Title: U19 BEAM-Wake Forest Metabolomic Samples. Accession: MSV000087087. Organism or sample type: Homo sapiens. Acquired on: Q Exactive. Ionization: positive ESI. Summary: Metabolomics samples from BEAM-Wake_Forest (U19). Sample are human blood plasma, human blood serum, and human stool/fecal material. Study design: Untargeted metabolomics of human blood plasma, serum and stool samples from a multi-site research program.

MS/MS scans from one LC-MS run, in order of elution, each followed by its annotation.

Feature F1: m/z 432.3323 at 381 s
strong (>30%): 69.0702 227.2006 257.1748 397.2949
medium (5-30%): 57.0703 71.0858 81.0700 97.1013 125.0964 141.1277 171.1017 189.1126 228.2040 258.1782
Ion C23H46NO6+, likely [M+NH4]+ of C23H42O6; structure open. Class: Fatty Acyls.
Candidates for C23H42O6 [M+NH4]+, with the chance of each: CCCCCCCCC(=O)OCC(C)(C)COC(=O)CCCCCCCC(=O)O (in silico), p=17%; other, p=83%
Peaks: 397.2949 = C23H41O5+ (H2O + NH3 lost); 257.1748 = C14H25O4+; 227.2006 = C14H27O2+; 189.1126 = C9H17O4+; 171.1017 = C9H15O3+; 141.1277 = C9H17O+; 125.0964 = C8H13O+; 97.1013 = C7H13+; 81.0700 = C6H9+; 71.0858 = C5H11+; 69.0702 = C5H9+; 57.0703 = C4H9+

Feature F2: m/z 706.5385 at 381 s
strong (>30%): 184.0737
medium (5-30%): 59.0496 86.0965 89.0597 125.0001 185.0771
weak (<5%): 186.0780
Fragments are those of a phosphatidylcholine. Mass fits PC 30:0, C38H76NO8P, as [M+H]+.
Peaks: 184.0737 = C5H15NO4P+; 125.0001 = C2H6O4P+; 86.0965 = C5H12N+; 59.0496 = C3H7O+

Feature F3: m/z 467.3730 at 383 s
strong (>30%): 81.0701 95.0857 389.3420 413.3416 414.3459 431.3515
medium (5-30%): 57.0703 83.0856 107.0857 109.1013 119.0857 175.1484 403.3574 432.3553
Ion formula C28H51O5+; adduct and structure open.
Peaks: 431.3515 = C28H47O3+ (2 H2O lost); 413.3416 = C28H45O2+ (3 H2O lost); 403.3574 = C27H47O2+ (CH2O2 + H2O lost); 389.3420 = C26H45O2+ (C2H6O3 lost); 175.1484 = C13H19+; 119.0857 = C9H11+; 109.1013 = C8H13+; 107.0857 = C8H11+; 95.0857 = C7H11+; 83.0856 = C6H11+; 81.0701 = C6H9+; 57.0703 = C4H9+

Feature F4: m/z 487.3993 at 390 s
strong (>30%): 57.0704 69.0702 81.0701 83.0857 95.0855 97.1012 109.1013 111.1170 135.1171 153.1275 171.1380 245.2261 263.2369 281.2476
Ion C28H55O6+, likely [M+H]+ of C28H54O6; structure open. Class: Fatty Acyls.
Candidates for C28H54O6 [M+H]+, with the chance of each: CCCCCCCCC(O)C(CCCCCCCC(=O)O)OC(=O)CC(C)CCCC(C)(C)O, p=14%; CCCCCCCCC(OC(=O)CC(C)CCCC(C)(C)O)C(O)CCCCCCCC(=O)O, p=8%; other, p=78%
Peaks: 281.2476 = C18H33O2+; 263.2369 = C18H31O+; 245.2261 = C18H29+; 171.1380 = C10H19O2+; 153.1275 = C10H17O+; 135.1171 = C10H15+; 111.1170 = C8H15+; 109.1013 = C8H13+; 97.1012 = C7H13+; 95.0855 = C7H11+; 83.0857 = C6H11+; 81.0701 = C6H9+; 69.0702 = C5H9+; 57.0704 = C4H9+

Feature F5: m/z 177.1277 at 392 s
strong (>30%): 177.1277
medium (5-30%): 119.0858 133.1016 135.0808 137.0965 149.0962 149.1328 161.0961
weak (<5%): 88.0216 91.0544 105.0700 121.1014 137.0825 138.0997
Ion formula C12H17O+; adduct and structure open.
Peaks: 177.1277 = precursor; 161.0961 = C11H13O+ (CH4 lost); 149.1328 = C11H17+ (CO lost); 149.0962 = C10H13O+ (C2H4 lost); 137.0965 = C9H13O+ (C3H4 lost); 135.0808 = C9H11O+ (C3H6 lost); 133.1016 = C10H13+ (C2H4O lost); 121.1014 = C9H13+ (C3H4O lost); 119.0858 = C9H11+ (C3H6O lost); 105.0700 = C8H9+ (C4H8O lost); 91.0544 = C7H7+ (C5H10O lost)

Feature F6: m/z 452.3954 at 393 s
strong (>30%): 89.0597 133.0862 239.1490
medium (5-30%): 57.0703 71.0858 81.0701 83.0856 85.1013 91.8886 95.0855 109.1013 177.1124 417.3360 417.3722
Ion C24H54NO6+, likely [M+NH4]+ of C24H50O6; structure open. Class: Organooxygen compounds.
Candidates for C24H50O6 [M+NH4]+, with the chance of each: CCCCCCCCCCCCCCOCCOCCOCCOCCOCCO, p=30%; CCCCCCCCCCCCC(C)OCCOCCOCCOCCOCCO (in silico), p=6%; CCCCCCCCCCCC(CC)OCCOCCOCCOCCOCCO (in silico), p=3%; other, p=61%
Peaks: 239.1490 = C10H23O6+; 109.1013 = C8H13+; 95.0855 = C7H11+; 85.1013 = C6H13+; 83.0856 = C6H11+; 81.0701 = C6H9+; 71.0858 = C5H11+; 57.0703 = C4H9+

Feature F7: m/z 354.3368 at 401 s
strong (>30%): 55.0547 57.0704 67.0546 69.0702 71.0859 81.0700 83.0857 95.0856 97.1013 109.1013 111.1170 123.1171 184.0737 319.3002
Formula C22H43NO2 ([M+H]+), rings plus double bonds: 2. No structure assigned.
Peaks: 319.3002 = C22H39O+ (H2O + NH3 lost); 123.1171 = C9H15+; 111.1170 = C8H15+; 109.1013 = C8H13+; 97.1013 = C7H13+; 95.0856 = C7H11+; 83.0857 = C6H11+; 81.0700 = C6H9+; 71.0859 = C5H11+; 69.0702 = C5H9+; 67.0546 = C5H7+; 57.0704 = C4H9+; 55.0547 = C4H7+

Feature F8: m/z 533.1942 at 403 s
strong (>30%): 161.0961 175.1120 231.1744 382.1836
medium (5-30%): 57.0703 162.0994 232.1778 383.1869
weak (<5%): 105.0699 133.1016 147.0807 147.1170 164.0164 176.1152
Unknown.

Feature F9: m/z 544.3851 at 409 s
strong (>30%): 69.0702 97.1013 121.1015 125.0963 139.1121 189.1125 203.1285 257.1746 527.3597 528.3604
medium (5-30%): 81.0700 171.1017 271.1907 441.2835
Ion C29H54NO8+, likely [M+NH4]+ of C29H50O8; structure open.
Peaks: 527.3597 = C29H51O8+ (NH3 lost); 271.1907 = C15H27O4+; 257.1746 = C14H25O4+; 203.1285 = C10H19O4+; 189.1125 = C9H17O4+; 171.1017 = C9H15O3+; 139.1121 = C9H15O+; 125.0963 = C8H13O+; 121.1015 = C9H13+; 97.1013 = C7H13+; 81.0700 = C6H9+; 69.0702 = C5H9+

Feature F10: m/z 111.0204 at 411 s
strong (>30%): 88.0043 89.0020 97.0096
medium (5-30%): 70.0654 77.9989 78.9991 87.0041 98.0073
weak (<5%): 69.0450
Not annotated.

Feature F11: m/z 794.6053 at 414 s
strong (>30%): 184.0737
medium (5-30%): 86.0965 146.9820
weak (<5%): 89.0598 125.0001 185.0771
Ion C46H85NO7P+, likely [M+H]+ of C46H84NO7P; structure open. Class: Glycerophospholipids.
Peaks: 184.0737 = C5H15NO4P+; 125.0001 = C2H6O4P+; 86.0965 = C5H12N+

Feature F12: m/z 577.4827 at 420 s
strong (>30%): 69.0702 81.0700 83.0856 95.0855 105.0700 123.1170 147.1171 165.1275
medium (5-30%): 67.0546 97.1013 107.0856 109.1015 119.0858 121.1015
The ion is best explained as C36H65O5+.
Peaks: 165.1275 = C11H17O+; 147.1171 = C11H15+; 123.1170 = C9H15+; 121.1015 = C9H13+; 119.0858 = C9H11+; 109.1015 = C8H13+; 107.0856 = C8H11+; 105.0700 = C8H9+; 97.1013 = C7H13+; 95.0855 = C7H11+; 83.0856 = C6H11+; 81.0700 = C6H9+; 69.0702 = C5H9+; 67.0546 = C5H7+

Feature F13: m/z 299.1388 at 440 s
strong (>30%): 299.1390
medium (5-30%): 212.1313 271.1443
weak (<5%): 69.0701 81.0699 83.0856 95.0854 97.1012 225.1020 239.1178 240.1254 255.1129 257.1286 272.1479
Ion formula probably C17H19N2O3+.
Peaks: 299.1390 = precursor; 271.1443 = C16H19N2O2+ (CO lost); 257.1286 = C15H17N2O2+ (C2H2O lost); 255.1129 = C15H15N2O2+ (C2H4O lost); 240.1254 = C15H16N2O+•; 239.1178 = C15H15N2O+ (C2H4O2 lost); 225.1020 = C14H13N2O+ (C3H6O2 lost); 212.1313 = C14H16N2+•; 97.1012 = C7H13+; 95.0854 = C7H11+; 83.0856 = C6H11+; 81.0699 = C6H9+; 69.0701 = C5H9+

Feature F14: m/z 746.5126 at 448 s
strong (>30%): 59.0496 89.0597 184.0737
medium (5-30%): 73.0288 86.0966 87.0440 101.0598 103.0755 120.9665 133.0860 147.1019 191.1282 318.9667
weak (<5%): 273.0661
The ion is best explained as C43H73NO7P+.
Peaks: 191.1282 = C9H19O4+; 184.0737 = C5H15NO4P+; 147.1019 = C7H15O3+; 103.0755 = C5H11O2+; 101.0598 = C5H9O2+; 87.0440 = C4H7O2+; 86.0966 = C5H12N+; 73.0288 = C3H5O2+; 59.0496 = C3H7O+

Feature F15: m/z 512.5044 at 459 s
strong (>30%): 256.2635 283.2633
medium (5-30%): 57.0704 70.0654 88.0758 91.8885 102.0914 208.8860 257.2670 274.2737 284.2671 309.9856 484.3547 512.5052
Ion formula C32H66NO3+; adduct and structure open.
Candidates for C32H65NO3 [M+H]+, with the chance of each: 2-[dodecyl(2-hydroxyethyl)amino]ethyl hexadecanoate, CCCCCCCCCCCCCCCC(=O)OCCN(CCO)CCCCCCCCCCCC, p=11%; other, p=89%
Peaks: 512.5052 = precursor; 283.2633 = C18H35O2+; 274.2737 = C16H36NO2+; 256.2635 = C16H34NO+; 102.0914 = C5H12NO+; 88.0758 = C4H10NO+; 70.0654 = C4H8N+; 57.0704 = C4H9+

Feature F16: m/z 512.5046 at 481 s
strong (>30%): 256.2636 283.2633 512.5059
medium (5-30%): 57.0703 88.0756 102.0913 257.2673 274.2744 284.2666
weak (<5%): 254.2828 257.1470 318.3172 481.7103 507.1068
Ion formula C32H66NO3+; adduct and structure open.
Peaks: 512.5059 = precursor; 283.2633 = C18H35O2+; 274.2744 = C16H36NO2+; 256.2636 = C16H34NO+; 102.0913 = C5H12NO+; 88.0756 = C4H10NO+; 57.0703 = C4H9+

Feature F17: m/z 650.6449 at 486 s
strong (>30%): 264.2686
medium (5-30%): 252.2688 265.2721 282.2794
Head-group and chain ions give ceramide: Cer 18:1;O2/24:0, C42H83NO3, [M+H]+.
Peaks: 282.2794 = C18H36NO+; 264.2686 = C18H34N+; 252.2688 = C17H34N+

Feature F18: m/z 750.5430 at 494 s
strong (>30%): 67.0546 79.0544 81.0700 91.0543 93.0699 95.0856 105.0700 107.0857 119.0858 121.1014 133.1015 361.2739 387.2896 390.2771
Level 3: C43H76NO7P | [M+H]+ | PE O-38:6 or isomer. Compound class: ether phosphatidylethanolamine.
Peaks: 390.2771 = C20H41NO4P+; 387.2896 = C25H39O3+; 361.2739 = C23H37O3+; 133.1015 = C10H13+; 121.1014 = C9H13+; 119.0858 = C9H11+; 107.0857 = C8H11+; 105.0700 = C8H9+; 95.0856 = C7H11+; 93.0699 = C7H9+; 91.0543 = C7H7+; 81.0700 = C6H9+; 79.0544 = C6H7+; 67.0546 = C5H7+
